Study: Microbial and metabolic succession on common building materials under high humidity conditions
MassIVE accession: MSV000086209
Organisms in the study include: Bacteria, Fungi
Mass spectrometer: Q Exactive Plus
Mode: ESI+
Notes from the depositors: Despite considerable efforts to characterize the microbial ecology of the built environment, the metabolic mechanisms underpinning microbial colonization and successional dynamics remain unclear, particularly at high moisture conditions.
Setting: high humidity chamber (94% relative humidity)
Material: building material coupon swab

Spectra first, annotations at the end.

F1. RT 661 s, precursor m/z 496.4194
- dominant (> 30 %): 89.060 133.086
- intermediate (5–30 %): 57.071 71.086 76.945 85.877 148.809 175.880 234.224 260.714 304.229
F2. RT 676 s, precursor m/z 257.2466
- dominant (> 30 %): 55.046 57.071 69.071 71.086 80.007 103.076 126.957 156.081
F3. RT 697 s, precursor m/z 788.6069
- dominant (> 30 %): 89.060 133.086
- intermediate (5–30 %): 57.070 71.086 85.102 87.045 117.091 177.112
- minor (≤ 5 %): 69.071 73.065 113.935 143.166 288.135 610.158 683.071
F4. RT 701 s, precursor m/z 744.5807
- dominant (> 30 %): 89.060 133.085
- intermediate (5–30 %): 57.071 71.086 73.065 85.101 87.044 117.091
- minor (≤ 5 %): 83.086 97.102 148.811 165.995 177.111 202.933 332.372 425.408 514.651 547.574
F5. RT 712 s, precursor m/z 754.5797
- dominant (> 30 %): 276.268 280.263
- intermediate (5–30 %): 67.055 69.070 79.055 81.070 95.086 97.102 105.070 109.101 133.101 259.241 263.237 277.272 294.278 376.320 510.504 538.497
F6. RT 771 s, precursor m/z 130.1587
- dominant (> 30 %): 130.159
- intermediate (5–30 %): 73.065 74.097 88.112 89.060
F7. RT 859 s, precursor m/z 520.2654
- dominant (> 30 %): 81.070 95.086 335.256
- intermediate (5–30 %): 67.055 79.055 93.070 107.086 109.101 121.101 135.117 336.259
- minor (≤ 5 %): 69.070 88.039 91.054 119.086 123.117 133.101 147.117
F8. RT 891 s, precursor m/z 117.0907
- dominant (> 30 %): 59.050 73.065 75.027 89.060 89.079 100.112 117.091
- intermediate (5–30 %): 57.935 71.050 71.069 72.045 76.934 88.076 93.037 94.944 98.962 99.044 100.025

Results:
F1 (496.4194): The ion is C26H58NO7+. Another ion of the same compound would help confirm this.
Peaks: m/z 71.086 C5H11+; m/z 57.071 C4H9+
F2 (257.2466): Ion C16H33O2+, likely [M+H]+ of C16H32O2; structure open.
Peaks: m/z 103.076 C5H11O2+; m/z 71.086 C5H11+; m/z 69.071 C5H9+; m/z 57.071 C4H9+
Structure candidates for C16H32O2 [M+H]+, most likely first: Methyl pentadecanoate, CCCCCCCCCCCCCCC(=O)OC, p=0.44; Palmitic acid, CCCCCCCCCCCCCCCC(=O)O, p=0.15; Butyl laurate, CCCCCCCCCCCC(=O)OCCCC, p=0.06; none of these, p=0.35
F3 (788.6069): Ion C40H86NO13+, likely [M+NH4]+ of C40H82O13; structure open.
Peaks: m/z 177.112 C8H17O4+; m/z 133.086 C6H13O3+; m/z 117.091 C6H13O2+; m/z 89.060 C4H9O2+; m/z 87.045 C4H7O2+; m/z 85.102 C6H13+; m/z 73.065 C4H9O+; m/z 71.086 C5H11+; m/z 57.070 C4H9+
Structure candidates for C40H82O13 [M+NH4]+, most likely first: CCCCCCCCCCCCCCCCOCCOCCOCCOCCOCCOCCOCCOCCOCCOCCOCCOCCO, p=0.48; CCCCCCCCCCCCC(CC)COCCOCCOCCOCCOCCOCCOCCOCCOCCOCCOCCOCCO, p=0.03; none of these, p=0.49
F4 (744.5807): Ion C38H82NO12+, likely [M+NH4]+ of C38H78O12; structure open.
Peaks: m/z 177.111 C8H17O4+; m/z 133.085 C6H13O3+; m/z 117.091 C6H13O2+; m/z 89.060 C4H9O2+; m/z 87.044 C4H7O2+; m/z 85.101 C6H13+; m/z 73.065 C4H9O+; m/z 71.086 C5H11+; m/z 57.071 C4H9+
Structure candidates for C38H78O12 [M+NH4]+, most likely first: CCCCCCCCCCCCCCCCOCCOCCOCCOCCOCCOCCOCCOCCOCCOCCOCCO, p=0.44; none of these, p=0.56
F5 (754.5797): Ion C43H80NO9+, likely [M+H]+ of C43H79NO9; structure open.
Peaks: m/z 510.504 C36H64N+; m/z 376.320 C24H42NO2+; m/z 294.278 C19H36NO+; m/z 280.263 C18H34NO+; m/z 276.268 C19H34N+; m/z 263.237 C18H31O+; m/z 259.241 C19H31+; m/z 133.101 C10H13+; m/z 109.101 C8H13+; m/z 105.070 C8H9+; m/z 97.102 C7H13+; m/z 95.086 C7H11+; m/z 81.070 C6H9+; m/z 79.055 C6H7+; m/z 69.070 C5H9+; m/z 67.055 C5H7+
F6 (130.1587): The ion is C8H20N+.
Peaks: m/z 130.159 C8H20N+ (precursor); m/z 88.112 C5H14N+ loss of C3H6; m/z 74.097 C4H12N+ loss of C4H8
F7 (520.2654): The ion is C24H43NO9P+. Likely class: Glycerophospholipids.
Peaks: m/z 335.256 C21H35O3+; m/z 135.117 C10H15+; m/z 121.101 C9H13+; m/z 109.101 C8H13+; m/z 107.086 C8H11+; m/z 95.086 C7H11+; m/z 93.070 C7H9+; m/z 81.070 C6H9+; m/z 79.055 C6H7+; m/z 67.055 C5H7+
F8 (117.0907): The ion is C6H13O2+.
Peaks: m/z 117.091 C6H13O2+ (precursor); m/z 89.060 C4H9O2+ loss of C2H4; m/z 73.065 C4H9O+ loss of C2H4O; m/z 71.050 C4H7O+ loss of C2H6O; m/z 59.050 C3H7O+ loss of C3H6O
